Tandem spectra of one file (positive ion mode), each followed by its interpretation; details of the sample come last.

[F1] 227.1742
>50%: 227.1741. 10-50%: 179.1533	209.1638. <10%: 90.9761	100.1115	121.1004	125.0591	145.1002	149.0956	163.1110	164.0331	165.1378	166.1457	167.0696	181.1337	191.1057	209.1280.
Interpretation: The ion is C12H23N2O2+. May be an in-source fragment. Confidence 0.97. It comes off at 199 s.
Peak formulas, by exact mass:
100.1115: C6H14N+ (loss of C6H9NO2)
121.1004: C9H13+ (loss of C3H10N2O2)
125.0591: C7H9O2+ (loss of C5H14N2)
149.0956: C10H13O+ (loss of C2H10N2O)
163.1110: C11H15O+ (loss of CH8N2O)
165.1378: C10H17N2+ (loss of C2H6O2)
179.1533: C11H19N2+ (loss of CH4O2)
209.1638: C12H21N2O+ (loss of H2O)
227.1741: precursor

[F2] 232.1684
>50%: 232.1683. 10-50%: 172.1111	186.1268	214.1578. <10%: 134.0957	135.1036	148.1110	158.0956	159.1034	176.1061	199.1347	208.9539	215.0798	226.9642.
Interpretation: Ion C15H22NO+, likely [M+H]+ of C15H21NO; structure open. Confidence 0.92. It comes off at 198 s.
Peak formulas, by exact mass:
134.0957: C9H12N+ (loss of C6H10O)
158.0956: C11H12N+ (loss of C4H10O)
172.1111: C12H14N+ (loss of C3H8O)
186.1268: C13H16N+ (loss of C2H6O)
214.1578: C15H20N+ (loss of H2O)
232.1683: precursor

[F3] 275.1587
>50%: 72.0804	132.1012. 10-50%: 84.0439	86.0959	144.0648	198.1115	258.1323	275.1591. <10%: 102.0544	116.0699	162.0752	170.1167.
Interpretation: Ion C12H23N2O5+, likely [M+H]+ of C12H22N2O5; structure open. Class: Carboxylic acids and derivatives. Confidence 0.99. It comes off at 199 s.
Peak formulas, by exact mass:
72.0804: C4H10N+
84.0439: C4H6NO+ (loss of C8H17NO4)
86.0959: C5H12N+ (loss of C7H11NO5)
116.0699: C5H10NO2+ (loss of C7H13NO3)
132.1012: C6H14NO2+ (loss of C6H9NO3)
144.0648: C6H10NO3+ (loss of C6H13NO2)
162.0752: C6H12NO4+ (loss of C6H11NO)
170.1167: C9H16NO2+ (loss of C3H7NO3)
198.1115: C10H16NO3+ (loss of C2H7NO2)
258.1323: C12H20NO5+ (loss of NH3)
275.1591: precursor
Possible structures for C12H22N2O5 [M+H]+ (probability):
COC(=O)C(N)CCC(=O)NC(C(=O)OC)C(C)C (in silico) (0.14)
something else (0.86)

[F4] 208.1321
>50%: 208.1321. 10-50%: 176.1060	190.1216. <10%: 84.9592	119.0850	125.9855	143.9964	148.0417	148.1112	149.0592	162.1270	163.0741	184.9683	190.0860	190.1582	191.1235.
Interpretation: The ion is C12H18NO2+. Confidence 0.99. It comes off at 199 s.
Peak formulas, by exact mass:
119.0850: C9H11+ (loss of C3H7NO2)
148.1112: C10H14N+ (loss of C2H4O2)
149.0592: C9H9O2+ (loss of C3H9N)
162.1270: C11H16N+ (loss of CH2O2)
163.0741: C10H11O2+ (loss of C2H7N)
176.1060: C11H14NO+ (loss of CH4O)
190.1216: C12H16NO+ (loss of H2O)
208.1321: precursor

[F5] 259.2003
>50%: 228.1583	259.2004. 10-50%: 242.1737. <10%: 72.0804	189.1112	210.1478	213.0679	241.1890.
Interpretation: Ion C13H27N2O3+, likely [M+H]+ of C13H26N2O3; structure open. Confidence 0.97. It comes off at 199 s.
Peak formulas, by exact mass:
72.0804: C4H10N+ (loss of C9H17NO3)
210.1478: C12H20NO2+ (loss of CH7NO)
228.1583: C12H22NO3+ (loss of CH5N)
242.1737: C13H24NO3+ (loss of NH3)
259.2004: precursor

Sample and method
Source given for the study: environmental samples
Preparation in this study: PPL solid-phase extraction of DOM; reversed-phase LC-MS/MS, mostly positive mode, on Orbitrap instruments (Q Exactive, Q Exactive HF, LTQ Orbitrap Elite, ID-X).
Sample metadata: extract: PPL solid-phase extraction; method: laboratory 30; material: algae extract
Dataset: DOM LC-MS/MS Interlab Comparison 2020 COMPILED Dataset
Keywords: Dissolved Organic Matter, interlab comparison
